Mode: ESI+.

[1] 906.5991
125.001:11 184.075:223[C5H15NO4P+] 184.963:7 596.370:12[C32H55NO7P+] 627.537:22[C41H71O4+] 629.542:18 887.571:8 903.709:49 904.592:11 906.598:999
What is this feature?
[M+H]+ of PC 46:12, C54H84NO8P (rule-based lipid annotation). Elutes at 356 s.

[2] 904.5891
341.306:58[C21H41O3+] 627.533:999[C41H71O4+] 856.583:161 887.562:228[C47H84O13P+ (loss of NH3)] 904.587:202[precursor]
Which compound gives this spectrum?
Lipid: PI 38:4 (C47H83O13P, [M+NH4]+). Elutes at 356 s.

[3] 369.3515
119.086:51[C9H11+] 133.101:41[C10H13+] 135.118:109[C10H15+] 147.118:166[C11H15+] 149.133:55[C11H17+] 161.134:121[C12H17+] 175.149:46[C13H19+] 189.163:39 215.179:39 369.352:999[precursor]
Annotation?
Ion formula C27H45+; adduct and structure open. Confidence 1.00. Elutes at 359 s.

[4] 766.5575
577.517:999[C37H69O4+] 597.488:53 708.543:63 738.537:150 749.532:209[C40H78O10P+ (loss of NH3)] 766.559:239[precursor]
What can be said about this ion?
[M+NH4]+ of PG 34:1, C40H77O10P (rule-based lipid annotation). Elutes at 350 s.

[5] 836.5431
341.305:113[C21H41O3+] 385.274:75 398.269:81 651.533:999 652.607:94[C44H78NO2+] 653.007:126 653.214:107 653.398:120 653.590:86[C44H77O3+] 836.542:483[precursor]
Identity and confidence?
Fragments are those of a phosphatidylserine. Mass fits PS 40:6, C46H78NO10P, as [M+H]+. Only the total of carbons and double bonds is known. Elutes at 351 s.

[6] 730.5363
165.091:31[C10H13O2+] 184.073:334[C5H15NO4P+] 211.097:12 429.370:132 463.379:28[C29H51O4+] 469.337:38 730.536:999[precursor]
What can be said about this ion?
PC 32:2, C40H76NO8P, [M+H]+; phosphatidylcholine by its class-specific fragments. Elutes at 327 s.

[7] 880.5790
184.075:132[C5H15NO4P+] 543.495:27 603.535:20[C39H71O4+] 667.482:56 695.501:86[C40H72O7P+] 726.560:142[C45H77NO4P+] 793.474:8 863.577:6 877.775:7 880.580:999[precursor]
What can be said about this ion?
phosphatidylcholine; PC 44:11; C52H82NO8P; [M+H]+. Elutes at 346 s.

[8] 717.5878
184.073:432[C5H15NO4P+] 551.326:19 635.364:68 699.576:107 717.587:999[precursor]
Annotation?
Fragments are those of a sphingomyelin. Mass fits SM 35:1;O2, C40H81N2O6P, as [M+H]+. Only the total of carbons and double bonds is known. Elutes at 340 s.

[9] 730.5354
184.074:999[C5H15NO4P+] 185.077:103
Which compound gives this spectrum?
phosphatidylcholine; PC 32:2; C40H76NO8P; [M+H]+. Elutes at 352 s.

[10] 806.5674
86.098:18 125.000:42[C2H6O4P+] 184.073:394[C5H15NO4P+] 184.855:37 185.064:41 185.168:21 496.338:37[C24H51NO7P+] 550.328:20[C30H49NO6P+] 803.998:148 806.564:999[precursor]
Which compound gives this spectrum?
PC 38:6, C46H80NO8P, [M+H]+; phosphatidylcholine by its class-specific fragments. Elutes at 360 s.

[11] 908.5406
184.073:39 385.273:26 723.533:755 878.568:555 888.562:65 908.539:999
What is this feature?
Level 3: PS 46:12 | C52H78NO10P | [M+H]+. Elutes at 326 s.

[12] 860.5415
184.074:69 624.505:30 649.520:132 653.542:49 675.531:323 804.553:999[C46H79NO8P+ (loss of C2O2)] 838.550:68 860.541:359[precursor]
What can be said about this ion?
Level 3: PS 42:8 | C48H78NO10P | [M+H]+. Elutes at 328 s.

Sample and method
Organism or sample type: Mus musculus
Time: 1 year old
Genotype: ABCA1/ABCG1 double knockout, macrophage specific (LysM Cre)
Sex: female
Method: QTOF positive mode
Material: retinal tissue
Study: Metabolomics Workbench ST000681 - GNPS - Retinal tissue knockout to study efflux of cholesterol (AGCA1/G1 double KO - TY and LysM cre)
